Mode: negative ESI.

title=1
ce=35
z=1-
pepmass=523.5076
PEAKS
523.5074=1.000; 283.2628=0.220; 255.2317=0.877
Composition C34H67O3-; not identified further. Likely class: Fatty Acyls. Retention time: 497 s.
Annotated peaks: 255.2317 = C16H31O2- | 283.2628 = C18H35O2- | 523.5074 = precursor

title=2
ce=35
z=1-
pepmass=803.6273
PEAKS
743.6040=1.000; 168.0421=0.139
Lipid: SM 38:1;O2 (C43H87N2O6P, [M+HCOO]-). Retention time: 495 s.
Annotated peaks: 168.0421 = C4H11NO4P- | 743.6040 = C42H84N2O6P- (loss of C2H4O2)

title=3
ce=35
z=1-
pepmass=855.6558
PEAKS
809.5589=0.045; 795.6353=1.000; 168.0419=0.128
Level 3: SM 42:3;O2 | C47H91N2O6P | [M+HCOO]-. Retention time: 504 s.
Annotated peaks: 168.0419 = C4H11NO4P- | 795.6353 = C46H88N2O6P- (loss of C2H4O2)

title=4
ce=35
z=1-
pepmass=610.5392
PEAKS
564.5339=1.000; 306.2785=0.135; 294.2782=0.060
Composition C37H72NO5-; not identified further. Retention time: 501 s.
Annotated peaks: 294.2782 = C19H36NO- | 306.2785 = C20H36NO- | 564.5339 = C36H70NO3- (loss of CH2O2)

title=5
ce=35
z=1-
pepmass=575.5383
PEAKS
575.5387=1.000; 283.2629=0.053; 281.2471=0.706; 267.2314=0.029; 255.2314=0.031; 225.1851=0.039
Ion formula probably C38H71O3-. Retention time: 506 s.
Annotated peaks: 225.1851 = C14H25O2- | 255.2314 = C16H31O2- | 267.2314 = C17H31O2- | 281.2471 = C18H33O2- | 283.2629 = C18H35O2- | 575.5387 = precursor

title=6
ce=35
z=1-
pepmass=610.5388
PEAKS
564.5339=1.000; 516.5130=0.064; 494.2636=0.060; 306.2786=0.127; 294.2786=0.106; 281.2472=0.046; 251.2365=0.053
Composition C37H72NO5-; not identified further. Likely class: Sphingolipids. Retention time: 498 s.
Annotated peaks: 251.2365 = C17H31O- | 281.2472 = C18H33O2- | 294.2786 = C19H36NO- | 306.2786 = C20H36NO- | 516.5130 = C35H66NO- (loss of C2H6O4) | 564.5339 = C36H70NO3- (loss of CH2O2)

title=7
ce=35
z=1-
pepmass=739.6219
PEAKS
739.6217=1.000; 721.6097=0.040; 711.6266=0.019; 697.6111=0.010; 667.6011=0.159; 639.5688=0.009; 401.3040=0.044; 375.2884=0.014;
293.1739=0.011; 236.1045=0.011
Ion formula probably C48H83O5-. Retention time: 506 s.
Annotated peaks: 293.1739 = C17H25O4- | 375.2884 = C24H39O3- | 401.3040 = C26H41O3- | 639.5688 = C43H75O3- | 667.6011 = C45H79O3- (loss of C3H4O2) | 697.6111 = C46H81O4- (loss of C2H2O) | 711.6266 = C47H83O4- (loss of CO) | 721.6097 = C48H81O4- (loss of H2O) | 739.6217 = precursor

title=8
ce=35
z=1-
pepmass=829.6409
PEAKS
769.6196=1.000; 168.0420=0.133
[M+HCOO]- of SM 40:2;O2, C45H89N2O6P. Retention time: 494 s.
Annotated peaks: 168.0420 = C4H11NO4P- | 769.6196 = C44H86N2O6P- (loss of C2H4O2)

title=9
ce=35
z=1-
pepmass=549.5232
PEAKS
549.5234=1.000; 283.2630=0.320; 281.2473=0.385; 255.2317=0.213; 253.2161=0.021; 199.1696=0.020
C36H69O3-; most likely C36H70O3 as [M-H]-. No structure assigned. Retention time: 504 s.
Ranked candidates for C36H70O3 [M-H]-: 18-hydroxyoctadecyl (Z)-octadec-9-enoate, CCCCCCCCC=CCCCCCCCC(=O)OCCCCCCCCCCCCCCCCCCO (0.08) | [(Z,12R)-12-hydroxyoctadec-9-enyl] octadecanoate, CCCCCCCCCCCCCCCCCC(=O)OCCCCCCCCC=CCC(O)CCCCCC (0.08) | hexadecanoyl icosanoate, CCCCCCCCCCCCCCCCCCCC(=O)OC(=O)CCCCCCCCCCCCCCC (0.05) | octadecanoyl octadecanoate, CCCCCCCCCCCCCCCCCC(=O)OC(=O)CCCCCCCCCCCCCCCCC (0.04) | not listed (0.75)
Annotated peaks: 199.1696 = C12H23O2- | 253.2161 = C16H29O2- | 255.2317 = C16H31O2- | 281.2473 = C18H33O2- | 283.2630 = C18H35O2- | 549.5234 = precursor

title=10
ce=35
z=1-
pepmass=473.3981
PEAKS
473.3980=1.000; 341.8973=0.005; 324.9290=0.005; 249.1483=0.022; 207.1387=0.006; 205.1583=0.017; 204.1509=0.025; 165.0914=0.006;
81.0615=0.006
C31H53O3-; most likely C31H54O3 as [M-H]-. No structure assigned. Retention time: 496 s.
Ranked candidates for C31H54O3 [M-H]-: hexadecyl 3,5-ditert-butyl-4-hydroxybenzoate, CCCCCCCCCCCCCCCCOC(=O)c1cc(C(C)(C)C)c(O)c(C(C)(C)C)c1 (0.46) | hexadecyl 3,5-dibutyl-4-hydroxybenzoate, CCCCCCCCCCCCCCCCOC(=O)c1cc(CCCC)c(O)c(CCCC)c1 (0.12) | hexadecyl 4-hydroxy-3,5-bis(2-methylpropyl)benzoate, CCCCCCCCCCCCCCCCOC(=O)c1cc(CC(C)C)c(O)c(CC(C)C)c1 (0.04) | not listed (0.38)
Annotated peaks: 165.0914 = C10H13O2- | 204.1509 = C14H20O-• | 205.1583 = C14H21O- | 207.1387 = C13H19O2- | 249.1483 = C15H21O3- | 473.3980 = precursor

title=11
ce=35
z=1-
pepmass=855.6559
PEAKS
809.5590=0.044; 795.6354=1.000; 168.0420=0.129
sphingomyelin; SM 42:3;O2; C47H91N2O6P; [M+HCOO]-. Retention time: 498 s.
Annotated peaks: 168.0420 = C4H11NO4P- | 795.6354 = C46H88N2O6P- (loss of C2H4O2)

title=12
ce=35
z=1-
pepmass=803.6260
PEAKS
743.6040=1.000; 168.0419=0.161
SM 38:1;O2, C43H87N2O6P, [M+HCOO]-; sphingomyelin by its class-specific fragments. Retention time: 501 s.
Annotated peaks: 168.0419 = C4H11NO4P- | 743.6040 = C42H84N2O6P- (loss of C2H4O2)

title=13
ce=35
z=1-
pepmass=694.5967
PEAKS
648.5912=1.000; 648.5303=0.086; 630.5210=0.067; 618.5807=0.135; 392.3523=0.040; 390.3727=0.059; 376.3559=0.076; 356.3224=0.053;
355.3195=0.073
Composition C42H80NO6-; not identified further. Retention time: 504 s.
Annotated peaks: 355.3195 = C22H43O3- | 376.3559 = C25H46NO- | 390.3727 = C26H48NO- | 392.3523 = C25H46NO2- | 618.5807 = C40H76NO3- (loss of C2H4O3) | 648.5912 = C41H78NO4- (loss of CH2O2)

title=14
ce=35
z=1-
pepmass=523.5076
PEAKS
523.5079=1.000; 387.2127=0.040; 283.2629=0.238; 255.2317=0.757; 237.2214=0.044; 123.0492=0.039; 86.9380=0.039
C34H67O3-; most likely C34H68O3 as [M-H]-. No structure assigned. Retention time: 500 s.
Ranked candidates for C34H68O3 [M-H]-: 12-hydroxyoctadecyl hexadecanoate, CCCCCCCCCCCCCCCC(=O)OCCCCCCCCCCCC(O)CCCCCC (0.07) | 7-hydroxyoctadecyl hexadecanoate, CCCCCCCCCCCCCCCC(=O)OCCCCCCC(O)CCCCCCCCCCC (0.06) | not listed (0.87)
Annotated peaks: 237.2214 = C16H29O- | 255.2317 = C16H31O2- | 283.2629 = C18H35O2- | 523.5079 = precursor

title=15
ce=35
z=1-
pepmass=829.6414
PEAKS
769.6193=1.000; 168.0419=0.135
Fragments are those of a sphingomyelin. Mass fits SM 40:2;O2, C45H89N2O6P, as [M+HCOO]-. Only the total of carbons and double bonds is known. Retention time: 501 s.
Annotated peaks: 168.0419 = C4H11NO4P- | 769.6193 = C44H86N2O6P- (loss of C2H4O2)

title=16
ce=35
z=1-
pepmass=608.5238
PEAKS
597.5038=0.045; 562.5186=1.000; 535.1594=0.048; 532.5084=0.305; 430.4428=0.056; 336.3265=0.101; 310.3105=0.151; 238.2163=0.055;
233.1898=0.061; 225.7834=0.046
Composition C37H70NO5-; not identified further. Retention time: 493 s.
Annotated peaks: 233.1898 = C16H25O- | 238.2163 = C15H28NO- | 310.3105 = C20H40NO- | 532.5084 = C35H66NO2- (loss of C2H4O3) | 562.5186 = C36H68NO3- (loss of CH2O2)

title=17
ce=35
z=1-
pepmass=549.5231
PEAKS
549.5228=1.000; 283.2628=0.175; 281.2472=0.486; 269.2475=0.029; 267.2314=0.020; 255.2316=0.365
C36H69O3-; most likely C36H70O3 as [M-H]-. No structure assigned. Retention time: 496 s.
Ranked candidates for C36H70O3 [M-H]-: 18-hydroxyoctadecyl (Z)-octadec-9-enoate, CCCCCCCCC=CCCCCCCCC(=O)OCCCCCCCCCCCCCCCCCCO (0.08) | [(Z,12R)-12-hydroxyoctadec-9-enyl] octadecanoate, CCCCCCCCCCCCCCCCCC(=O)OCCCCCCCCC=CCC(O)CCCCCC (0.08) | hexadecanoyl icosanoate, CCCCCCCCCCCCCCCCCCCC(=O)OC(=O)CCCCCCCCCCCCCCC (0.05) | octadecanoyl octadecanoate, CCCCCCCCCCCCCCCCCC(=O)OC(=O)CCCCCCCCCCCCCCCCC (0.04) | not listed (0.75)
Annotated peaks: 255.2316 = C16H31O2- | 267.2314 = C17H31O2- | 269.2475 = C17H33O2- | 281.2472 = C18H33O2- | 283.2628 = C18H35O2- | 549.5228 = precursor

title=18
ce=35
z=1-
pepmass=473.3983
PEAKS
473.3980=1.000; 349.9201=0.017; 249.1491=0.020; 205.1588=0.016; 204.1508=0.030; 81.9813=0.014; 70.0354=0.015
C31H53O3-; most likely C31H54O3 as [M-H]-. No structure assigned. Likely class: Benzene and substituted derivatives. Retention time: 502 s.
Ranked candidates for C31H54O3 [M-H]-: hexadecyl 3,5-ditert-butyl-4-hydroxybenzoate, CCCCCCCCCCCCCCCCOC(=O)c1cc(C(C)(C)C)c(O)c(C(C)(C)C)c1 (0.46) | hexadecyl 3,5-dibutyl-4-hydroxybenzoate, CCCCCCCCCCCCCCCCOC(=O)c1cc(CCCC)c(O)c(CCCC)c1 (0.12) | hexadecyl 4-hydroxy-3,5-bis(2-methylpropyl)benzoate, CCCCCCCCCCCCCCCCOC(=O)c1cc(CC(C)C)c(O)c(CC(C)C)c1 (0.04) | not listed (0.38)
Annotated peaks: 204.1508 = C14H20O-• | 205.1588 = C14H21O- | 249.1491 = C15H21O3- | 473.3980 = precursor

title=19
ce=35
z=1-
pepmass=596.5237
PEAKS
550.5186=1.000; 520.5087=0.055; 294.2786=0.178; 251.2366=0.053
[M+HCOO]- of Cer 35:1;O2, C35H69NO3; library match, given at the level the spectrum supports. Retention time: 492 s.
Annotated peaks: 251.2366 = C17H31O- | 294.2786 = C19H36NO- | 550.5186 = C35H68NO3- (loss of CH2O2)

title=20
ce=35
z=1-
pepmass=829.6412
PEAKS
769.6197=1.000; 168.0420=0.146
[M+HCOO]- of SM 40:2;O2, C45H89N2O6P. Retention time: 498 s.
Annotated peaks: 168.0420 = C4H11NO4P- | 769.6197 = C44H86N2O6P- (loss of C2H4O2)

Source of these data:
Organism: Homo sapiens
Acquired on: Obitrap ID-X Tribrid
Sample metadata: time: 872 days post-mortem; decomposition stage: Skeletonised; clinical group: deceased body donor; material: tibial bone; method: HILIC, negative ESI, metabolomics
Dataset: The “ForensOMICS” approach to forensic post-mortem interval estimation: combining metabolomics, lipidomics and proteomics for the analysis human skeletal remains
